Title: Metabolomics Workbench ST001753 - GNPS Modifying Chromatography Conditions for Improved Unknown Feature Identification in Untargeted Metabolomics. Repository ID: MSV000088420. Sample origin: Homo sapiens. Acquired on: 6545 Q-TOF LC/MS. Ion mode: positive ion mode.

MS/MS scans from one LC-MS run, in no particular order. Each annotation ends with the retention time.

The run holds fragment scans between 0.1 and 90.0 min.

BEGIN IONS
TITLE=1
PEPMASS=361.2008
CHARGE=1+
59.037 4
67.052 2
96.935 2
112.110 7
119.083 4
121.064 12 C8H9O+
135.080 3 C9H11O+
145.097 2
153.088 2
163.112 52 C11H15O+
184.893 3
185.089 6
189.127 9 C13H17O+
201.123 8
214.088 5
215.127 4 C11H19O4+
223.128 3
229.124 3
241.110 5
267.168 4
279.175 2 C20H23O+
285.185 7 C19H25O2+
287.961 2
289.157 3 C21H21O+
297.181 9
300.160 6
301.180 6 C19H25O3+
302.895 5
303.154 4
307.166 6 C21H23O2+
313.180 12 C20H25O3+
315.188 4
325.176 3
329.049 3
343.187 15
361.202 100 C21H29O5+ precursor
END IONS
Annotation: Likely formula C21H28O5 ([M+H]+, ion C21H29O5+). Likely class: Steroids and steroid derivatives. Confidence 0.92. Retention 22.6 min.
Chance of each structure: Aldosterone, CC12CCC(=O)C=C1CCC1C2C(O)CC2(C=O)C(C(=O)CO)CCC12 as [M+H]+ 0.30; CC12CCC(=O)CC1=CCC1C2C(=O)CC2(C)C1CCC2(O)C(=O)CO as [M+H]+ 0.13; CC12CCC(=O)C=C1CCC1C2C(O)CC2(C)C(O)(C(=O)CO)CCC12O as [M+H-H2O]+ 0.04; not listed 0.53

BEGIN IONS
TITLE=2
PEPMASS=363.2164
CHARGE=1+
95.086 6
97.065 19 C6H9O+
109.064 7 C7H9O+
119.085 7 C9H11+
121.065 100 C8H9O+
123.080 16 C8H11O+
131.085 7
135.080 12 C9H11O+
143.086 9 C11H11+
145.100 12 C11H13+
147.116 8 C11H15+
157.101 11 C12H13+
159.116 9 C12H15+
163.111 8 C11H15O+
173.097 10 C12H13O+
173.131 6
175.112 12 C12H15O+
187.111 15 C13H15O+
201.127 7 C14H17O+
213.126 7 C15H17O+
225.128 14
227.144 6 C16H19O+
239.141 7
241.158 11 C17H21O+
249.161 7
267.173 23 C19H23O+
269.189 17 C19H25O+
281.152 10
281.188 12 C20H25O+
291.176 17 C21H23O+
297.184 16 C20H25O2+
299.199 7 C20H27O2+
309.184 36 C21H25O2+
327.194 53 C21H27O3+
345.204 12 C21H29O4+
363.216 76 C21H31O5+ precursor
END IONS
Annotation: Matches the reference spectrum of Hydrocortisone. Formula C21H30O5, ion [M+H]+, structure CC12CCC(=O)C=C1CCC1C2C(O)CC2(C)C1CCC2(O)C(=O)CO. Belongs to Lipids and lipid-like molecules / Steroids and steroid derivatives. Retention 23.1 min.

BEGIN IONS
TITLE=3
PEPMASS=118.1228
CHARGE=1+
44.050 56 C2H6N+
45.034 27 C2H5O+
46.065 5 C2H8N+
55.935 2
58.066 100 C3H8N+
59.073 96
60.986 2
71.929 3
72.081 43 C4H10N+
72.936 8
73.938 5
74.097 20 C4H12N+
76.932 3
88.932 2
100.112 35 C6H14N+
118.123 18 C6H16NO+ precursor
END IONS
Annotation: Formula C6H15NO, ion [M+H]+. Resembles N,N-Diethylethanolamine (CCN(CC)CCO) but not peak for peak; possibly an isomer. Retention 21.4 min.

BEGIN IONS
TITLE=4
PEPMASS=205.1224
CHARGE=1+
41.040 15
43.017 3
55.055 18 C4H7+
67.055 12 C5H7+
85.029 5 C4H5O2+
93.034 7 C6H5O+
104.062 14
107.050 79 C7H7O+
110.960 7
115.054 18 C9H7+
116.059 8
117.070 77 C9H9+
118.086 19
119.085 27 C9H11+
121.029 17 C7H5O2+
128.869 4
131.084 20
134.919 2
143.856 4
144.869 7
144.896 4
145.068 5
148.857 9
149.024 18
149.059 100 C9H9O2+
149.105 2
159.117 53 C12H15+
162.129 25
163.076 99 C10H11O2+
172.859 7
177.050 5
177.089 13
190.111 4
END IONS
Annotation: Likely formula C13H16O2 ([M+H]+, ion C13H17O2+). Confidence 0.93. Retention 23.4 min.
Chance of each structure: 2-Hydroxyibuprofen, CC(C(=O)O)c1ccc(CC(C)(C)O)cc1 as [M+H-H2O]+ 0.06; 2-[4-(2-methylprop-2-enyl)phenyl]propanoic acid, C=C(C)Cc1ccc(C(C)C(=O)O)cc1 as [M+H]+ 0.04; not listed 0.90

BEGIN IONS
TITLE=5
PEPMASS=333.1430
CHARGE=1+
120.965 3
128.070 3
136.075 5 C8H10NO+
138.057 3
171.088 2
174.091 5 C11H12NO+
174.131 3
180.076 6
188.071 4
205.097 4 C11H13N2O2+
210.096 3
212.104 3
226.073 3
229.094 6
240.083 4
241.096 61 C14H13N2O2+
248.846 2
255.111 12 C15H15N2O2+
283.107 100 C16H15N2O3+
283.898 2
297.124 3
301.120 6 C16H17N2O4+
315.136 4
END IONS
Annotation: Likely formula C17H20N2O5 ([M+H]+, ion C17H21N2O5+). Confidence 0.92. Retention 20.6 min.

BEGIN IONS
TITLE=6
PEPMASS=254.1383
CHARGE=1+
117.070 24 C9H9+
118.074 7
145.100 60 C11H13+
163.073 23
173.095 26 C12H13O+
191.106 100 C12H15O2+
191.840 3
196.109 17
205.909 10
208.939 12
212.799 13
219.101 41 C13H15O3+
220.804 10
236.077 10
236.875 4
END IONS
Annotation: Ibuprofen carboxy acid, CC(Cc1ccc(C(C)C(=O)O)cc1)C(=O)O; C13H16O4, [M+NH4]+. No standard was run. Likely class: Phenylpropanoic acids. Confidence 0.96. Retention 21.8 min.
Chance of each structure for C13H16O4 [M+NH4]+: Ibuprofen carboxy acid, CC(Cc1ccc(C(C)C(=O)O)cc1)C(=O)O 0.96; not listed 0.04

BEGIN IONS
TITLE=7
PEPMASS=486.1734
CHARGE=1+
100.112 3
192.072 3
310.140 100 C17H21NNaO3+
311.146 11
366.773 2
452.337 3
486.176 12 C23H29NNaO9+ precursor
END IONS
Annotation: Likely formula C23H29NO9 ([M+Na]+, ion C23H29NNaO9+). Likely class: Organooxygen compounds. Another ion of the same compound would help confirm this. Confidence 0.92. Retention 22.4 min.

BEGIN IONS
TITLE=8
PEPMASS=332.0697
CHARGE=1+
44.049 3 C2H6N+
60.082 10
69.070 5
78.033 4
85.029 47
95.060 100 C5H7N2+
121.039 38 C6H5N2O+
123.055 3 C6H7N2O+
135.117 4
136.085 5
144.100 3
145.049 8
153.126 4
164.080 19
255.159 7
332.066 8 C15H14N3O4S+ precursor
END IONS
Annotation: Formula C15H13N3O4S, ion [M+H]+. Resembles Piroxicam (c1(N=C(O)C2=C(O)c3ccccc3S(=O)(=O)N2C)ccccn1) but not peak for peak; possibly an isomer. The spectrum does not separate it from CN1C(C(=O)Nc2ccccn2)C(=O)c2ccccc2S1(=O)=O. Belongs to Organoheterocyclic compounds > Benzothiazines. Retention 21.9 min.

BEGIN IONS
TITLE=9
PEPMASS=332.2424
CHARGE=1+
60.081 14 C3H10N+
61.083 2
85.029 100 C4H5O2+
86.061 2
93.072 2
97.063 2
103.039 5 C4H7O3+
135.117 7 C10H15+
144.100 7
145.049 18 C6H9O4+
153.127 3
203.105 2
228.924 2
255.157 5 C14H23O4+
273.165 4
332.242 47 C17H34NO5+ precursor
END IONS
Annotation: CAR 10:0;O, C17H33NO5, [M+H]+; acylcarnitine by its class-specific fragments. Only the carbons, unsaturation and extra oxygens of the chain are known. Retention 21.1 min.

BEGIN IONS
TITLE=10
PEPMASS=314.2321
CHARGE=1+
57.033 6 C3H5O+
59.073 2
60.081 7 C3H10N+
69.070 5 C5H9+
81.069 5 C6H9+
85.029 100 C4H5O2+
86.030 3
95.047 3
138.983 4
153.127 17 C10H17O+
157.050 11 C7H9O4+
161.073 3
167.094 3
168.866 3
171.137 5 C10H19O2+
243.112 6
254.865 3
255.157 13 C14H23O4+
256.164 3
267.784 2
297.119 3
314.230 10 C17H32NO4+ precursor
END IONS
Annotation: CAR 10:1, C17H31NO4, [M+H]+; acylcarnitine by its class-specific fragments. Retention 23.0 min.

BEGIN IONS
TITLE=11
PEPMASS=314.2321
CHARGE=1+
60.081 12 C3H10N+
69.070 2
85.029 100 C4H5O2+
135.117 5 C10H15+
144.101 3
153.127 3 C10H17O+
255.158 7 C14H23O4+
314.231 21 C17H32NO4+ precursor
END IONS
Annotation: [M]+ of CAR 10:1, C17H32NO4; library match, given at the level the spectrum supports. The chain is known only by its carbons and double bonds. Class: acylcarnitine. Retention 23.5 min.

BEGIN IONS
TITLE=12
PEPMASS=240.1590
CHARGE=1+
55.017 2
55.053 2
78.046 3
91.054 3 C7H7+
97.989 2
105.069 3
107.048 14 C7H7O+
117.069 6 C9H9+
131.085 4 C10H11+
147.081 2
159.117 37 C12H15+
163.075 100 C10H11O2+
177.088 2
179.979 2
205.121 15 C13H17O2+
208.904 2
209.917 3
223.064 3
END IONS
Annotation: C13H18O3, [M+NH4]+: 2-Hydroxyibuprofen or an isomer (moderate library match). CC(C(=O)O)c1ccc(CC(C)(C)O)cc1. Retention 21.7 min.

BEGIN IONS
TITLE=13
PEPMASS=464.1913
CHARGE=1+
203.070 26 C12H11O3+
288.159 100 C17H22NO3+
289.161 7
464.190 18 C23H30NO9+ precursor
END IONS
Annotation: Likely formula C23H29NO9 ([M+H]+, ion C23H30NO9+). Likely class: Organooxygen compounds. Confidence 0.96. Retention 22.3 min.
Chance of each structure for C23H29NO9 [M+H]+: COc1cc(C=CC=CC(=O)N2CCCCC2)ccc1OC1OC(C(=O)O)C(O)C(O)C1O (in silico) 0.20; not listed 0.80

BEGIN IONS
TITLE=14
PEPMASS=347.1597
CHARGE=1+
80.050 15 C5H6N+
85.029 28 C4H5O2+
87.044 18 C4H7O2+
96.041 31
100.040 15 C4H6NO2+
109.065 17 C7H9O+
115.039 86 C5H7O3+
136.075 53 C8H10NO+
138.054 22 C7H8NO2+
145.085 13 C7H13O3+
147.080 16 C10H11O+
161.077 18
174.091 100 C11H12NO+
188.069 13 C11H10NO2+
190.086 65 C11H12NO2+
200.020 14
202.020 12
202.085 12 C12H12NO2+
203.113 19
212.092 63 C10H14NO4+
215.117 12 C13H15N2O+
216.101 65 C13H14NO2+
228.024 16
231.112 93 C13H15N2O2+
233.127 68 C13H17N2O2+
242.102 24 C11H16NO5+
243.120 14
256.094 17
269.125 43
278.793 12
285.185 14
297.122 39 C17H17N2O3+
305.150 33 C16H21N2O4+
315.129 23
329.149 75 C18H21N2O4+
330.147 11
END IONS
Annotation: Likely formula C18H22N2O5 ([M+H]+, ion C18H23N2O5+). Confidence 0.82. Retention 23.4 min.

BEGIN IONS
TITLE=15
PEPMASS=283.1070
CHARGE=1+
57.070 9 C4H9+
68.057 6
77.039 7 C6H5+
79.053 7 C6H7+
96.042 5
100.111 3
117.059 6
136.877 3
155.070 7 C8H11O3+
167.073 7
168.980 11
169.073 5
171.055 5 C10H7N2O+
182.855 4
184.112 7 C13H14N+
185.071 8 C11H9N2O+
192.854 5
197.078 4
198.077 12
202.074 6
209.101 5
210.834 5
212.090 9
213.100 26
223.822 3
226.073 29
227.089 4
227.118 16 C14H15N2O+
227.784 2
228.088 4
237.100 4
239.083 3
240.088 9
241.096 100 C14H13N2O2+
242.972 3
255.113 24 C15H15N2O2+
END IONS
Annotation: Ion formula C16H15N2O3+; adduct and structure open. Confidence 0.99. Retention 20.6 min.
